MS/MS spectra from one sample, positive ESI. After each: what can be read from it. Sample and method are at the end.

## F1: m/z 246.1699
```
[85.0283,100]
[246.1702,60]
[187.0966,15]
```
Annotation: Ion formula C12H24NO4+; adduct and structure open. Estimated probability 0.98. It comes off at 2.2 min.
Peak assignments: m/z 246.1702 C12H24NO4+ precursor; m/z 187.0966 C9H15O4+; m/z 85.0283 C4H5O2+

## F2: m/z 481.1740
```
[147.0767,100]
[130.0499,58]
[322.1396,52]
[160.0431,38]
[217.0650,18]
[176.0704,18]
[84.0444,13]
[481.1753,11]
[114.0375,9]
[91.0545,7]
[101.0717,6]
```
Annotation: Likely formula C21H28N4O7S ([M+H]+, ion C21H29N4O7S+). Class: Carboxylic acids and derivatives. Estimated probability 0.93. It comes off at 4.7 min.
Ranked candidates for C21H28N4O7S [M+H]+: CC1(C)SC(C(NC(=O)Cc2ccccc2)C(=O)NC(CCC(N)=O)C(=O)O)NC1C(=O)O (in silico): 19%; none of these: 81%
Peak assignments: m/z 481.1753 C21H29N4O7S+ precursor; m/z 322.1396 C15H20N3O5+; m/z 176.0704 C10H10NO2+; m/z 160.0431 C6H10NO2S+; m/z 147.0767 C5H11N2O3+; m/z 130.0499 C5H8NO3+; m/z 114.0375 C5H8NS+; m/z 101.0717 C4H9N2O+; m/z 91.0545 C7H7+; m/z 84.0444 C4H6NO+

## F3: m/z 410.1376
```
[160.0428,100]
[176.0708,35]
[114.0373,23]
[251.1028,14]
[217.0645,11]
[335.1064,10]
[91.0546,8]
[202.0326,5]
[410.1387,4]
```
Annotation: Likely formula C18H23N3O6S ([M+H]+, ion C18H24N3O6S+). Class: Carboxylic acids and derivatives. Estimated probability 0.94. It comes off at 5.0 min.
Ranked candidates for C18H23N3O6S [M+H]+: CC1(C)SC(C(NC(=O)Cc2ccccc2)C(=O)NCC(=O)O)NC1C(=O)O (in silico): 22%; none of these: 78%
Peak assignments: m/z 410.1387 C18H24N3O6S+ precursor; m/z 335.1064 C16H19N2O4S+; m/z 251.1028 C12H15N2O4+; m/z 202.0326 C11H8NOS+; m/z 176.0708 C10H10NO2+; m/z 160.0428 C6H10NO2S+; m/z 114.0373 C5H8NS+; m/z 91.0546 C7H7+

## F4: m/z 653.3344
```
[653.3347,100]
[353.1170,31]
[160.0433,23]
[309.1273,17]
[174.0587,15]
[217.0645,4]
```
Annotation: No confident match or formula. It comes off at 5.1 min.

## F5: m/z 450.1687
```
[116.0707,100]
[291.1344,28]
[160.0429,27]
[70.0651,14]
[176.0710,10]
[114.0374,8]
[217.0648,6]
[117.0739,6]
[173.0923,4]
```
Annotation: Likely formula C21H27N3O6S ([M+H]+, ion C21H28N3O6S+). Class: Carboxylic acids and derivatives. Estimated probability 0.98. It comes off at 5.6 min.
Ranked candidates for C21H27N3O6S [M+H]+: CC1(C)SC(C(NC(=O)Cc2ccccc2)C(=O)N2CCCC2C(=O)O)NC1C(=O)O (in silico): 23%; none of these: 77%
Peak assignments: m/z 291.1344 C15H19N2O4+; m/z 176.0710 C10H10NO2+; m/z 173.0923 C7H13N2O3+; m/z 160.0429 C6H10NO2S+; m/z 116.0707 C5H10NO2+; m/z 114.0374 C5H8NS+; m/z 70.0651 C4H8N+

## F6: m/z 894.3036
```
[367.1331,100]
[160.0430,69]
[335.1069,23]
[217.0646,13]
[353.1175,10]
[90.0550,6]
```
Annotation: Unassigned. It comes off at 6.4 min.

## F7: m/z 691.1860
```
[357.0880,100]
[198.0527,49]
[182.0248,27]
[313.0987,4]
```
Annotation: Ion formula C32H36N4NaO8S2+; adduct and structure open. Class: Peptidomimetics. Estimated probability 0.99. It comes off at 6.8 min.
Peak assignments: m/z 198.0527 C10H9NNaO2+; m/z 182.0248 C6H9NNaO2S+

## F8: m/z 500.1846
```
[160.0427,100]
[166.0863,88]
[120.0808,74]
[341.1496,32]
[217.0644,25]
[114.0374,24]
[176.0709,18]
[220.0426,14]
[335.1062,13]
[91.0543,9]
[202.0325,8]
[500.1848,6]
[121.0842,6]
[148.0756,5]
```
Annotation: Likely formula C25H29N3O6S ([M+H]+, ion C25H30N3O6S+). Class: Carboxylic acids and derivatives. Estimated probability 0.97. It comes off at 7.6 min.
Ranked candidates for C25H29N3O6S [M+H]+: CC1(C)SC(C(NC(=O)Cc2ccccc2)C(=O)NC(Cc2ccccc2)C(=O)O)NC1C(=O)O (in silico): 23%; none of these: 77%
Peak assignments: m/z 500.1848 C25H30N3O6S+ precursor; m/z 341.1496 C19H21N2O4+; m/z 220.0426 C11H10NO2S+; m/z 202.0325 C11H8NOS+; m/z 176.0709 C10H10NO2+; m/z 166.0863 C9H12NO2+; m/z 160.0427 C6H10NO2S+; m/z 148.0756 C9H10NO+; m/z 120.0808 C8H10N+; m/z 114.0374 C5H8NS+; m/z 91.0543 C7H7+

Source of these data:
Organism or sample type: Mus musculus
Instrument: impact II
Preparation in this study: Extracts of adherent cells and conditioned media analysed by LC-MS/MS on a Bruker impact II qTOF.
Time: 0 h post exposure
Material: conditioned medium
Strain: LA-4
Study: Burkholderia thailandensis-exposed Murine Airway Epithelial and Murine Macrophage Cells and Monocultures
